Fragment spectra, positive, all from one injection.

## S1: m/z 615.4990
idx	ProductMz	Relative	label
1	615.499	100	precursor
2	81.070	40	C6H9+
3	95.086	34	C7H11+
4	93.070	23	C7H9+
5	109.101	20	C8H13+
6	119.086	18	C9H11+
7	105.070	17	C8H9+
8	597.488	11	C39H65O4+
9	335.259	10	C21H35O3+
10	261.221	10	C18H29O+
11	107.086	10	C8H11+
12	337.274	10	C21H37O3+
13	135.116	8	C10H15+
14	147.117	8	C11H15+
15	121.101	8	C9H13+
16	149.132	8	C11H17+
17	133.102	7	C10H13+
18	173.133	7	C13H17+
19	123.117	6	C9H15+
20	523.452	6	C36H59O2+
21	83.086	6	C6H11+
22	131.086	6	C10H11+
23	79.054	5	C6H7+
24	609.574	5
25	161.133	5	C12H17+
26	464.248	5
27	218.266	5
28	189.164	4	C14H21+
Assignment: Composition C39H67O5+; not identified further. Class: Glycerolipids. (p = 0.99). RT = 6.3 min

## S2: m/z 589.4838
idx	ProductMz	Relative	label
1	313.274	100	C19H37O3+
2	259.206	96	C18H27O+
3	133.101	40	C10H13+
4	333.244	37	C21H33O3+
5	241.195	35	C18H25+
6	147.117	34	C11H15+
7	95.086	32	C7H11+
8	105.070	25	C8H9+
9	119.086	22	C9H11+
10	109.101	20	C8H13+
11	93.070	13	C7H9+
12	81.070	12	C6H9+
13	121.101	11	C9H13+
14	161.133	10	C12H17+
15	107.086	10	C8H11+
16	175.148	10	C13H19+
17	79.054	10	C6H7+
18	145.102	9	C11H13+
19	171.117	9	C13H15+
20	91.054	8	C7H7+
21	159.117	8	C12H15+
22	83.086	7	C6H11+
23	173.132	7	C13H17+
24	85.101	7	C6H13+
25	137.059	7	C8H9O2+
26	149.133	6	C11H17+
27	157.101	6	C12H13+
28	440.128	6
29	117.134	6
30	502.851	6
31	97.101	6	C7H13+
32	123.116	6	C9H15+
33	187.148	6	C14H19+
34	109.002	5
35	267.006	5
36	99.079	5
Assignment: Composition C37H65O5+; not identified further. Class: Glycerolipids. (p = 0.99). RT = 6.4 min

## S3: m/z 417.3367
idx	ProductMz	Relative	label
1	153.055	100	C8H9O3+
2	193.086	17	C11H13O3+
3	417.336	10	precursor
4	137.060	10	C8H9O2+
5	179.070	10	C10H11O3+
6	207.102	8	C12H15O3+
7	151.075	7	C9H11O2+
8	175.075	7	C11H11O2+
9	83.086	7	C6H11+
10	167.070	6	C9H11O3+
11	189.091	6	C12H13O2+
12	85.101	5	C6H13+
13	97.101	5	C7H13+
14	163.076	4
15	81.070	4
16	111.117	4
17	165.055	3
Assignment: Composition C27H45O3+; not identified further. (p = 1.00). RT = 6.5 min

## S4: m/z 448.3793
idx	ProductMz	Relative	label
1	153.055	100	C8H9O3+
2	417.337	54	C27H45O3+
3	193.087	20	C11H13O3+
4	179.071	13	C10H11O3+
5	137.060	12	C8H9O2+
6	165.091	6	C10H13O2+
7	207.102	5	C12H15O3+
8	85.101	5	C6H13+
9	83.086	5	C6H11+
10	430.382	4
11	163.075	4	C10H11O2+
12	151.076	4
13	335.808	4
14	164.083	4
Assignment: Composition C28H50NO3+; not identified further. This ion alone may not settle the call. (p = 0.91). RT = 6.5 min

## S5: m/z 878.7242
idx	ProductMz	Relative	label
1	431.352	100	C28H47O3+
2	167.070	54	C9H11O3+
3	151.076	10	C9H11O2+
4	207.102	9	C12H15O3+
5	221.117	6	C13H17O3+
6	193.085	5	C11H13O3+
7	165.091	5	C10H13O2+
8	413.342	5	C28H45O2+
9	203.106	4
10	189.091	4
11	165.055	3
12	83.086	3
13	179.070	3
14	85.102	3
15	217.122	3
Assignment: Composition C56H96NO6+; not identified further. This ion alone may not settle the call. (p = 0.92). RT = 6.5 min

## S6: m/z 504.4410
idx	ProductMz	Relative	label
1	431.352	100	C28H47O3+
2	167.070	91	C9H11O3+
3	207.102	13	C12H15O3+
4	151.076	12	C9H11O2+
5	165.092	12	C10H13O2+
6	321.892	7
7	241.994	7
8	164.207	6
Assignment: Ion formula probably C32H58NO3+. (p = 0.61). RT = 6.6 min

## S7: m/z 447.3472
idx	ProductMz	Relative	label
1	447.347	100	precursor
2	195.065	13	C10H11O4+
3	223.097	13	C12H15O4+
4	209.081	10	C11H13O4+
5	237.112	9	C13H17O4+
6	251.127	7	C14H19O4+
7	181.050	5	C9H9O4+
8	265.143	5	C15H21O4+
9	321.206	2	C19H29O4+
10	307.190	2	C18H27O4+
11	293.174	1	C17H25O4+
12	335.223	1	C20H31O4+
13	85.102	1	C6H13+
14	320.909	1
15	279.160	1	C16H23O4+
16	284.253	1
Assignment: Ion C28H47O4+; neutral C28H46O4, RDBE 6; structure open. RT = 7.6 min

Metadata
Source: Cucumis melo
Mass spectrometer: q-exactive
Study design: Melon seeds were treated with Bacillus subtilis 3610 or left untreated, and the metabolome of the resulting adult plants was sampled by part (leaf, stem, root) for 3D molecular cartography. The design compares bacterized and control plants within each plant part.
Run details: material: leaf; treatment: untreated seeds (control); time: 45 days plant
Data set: Bacterized plants 2 - control and 3610
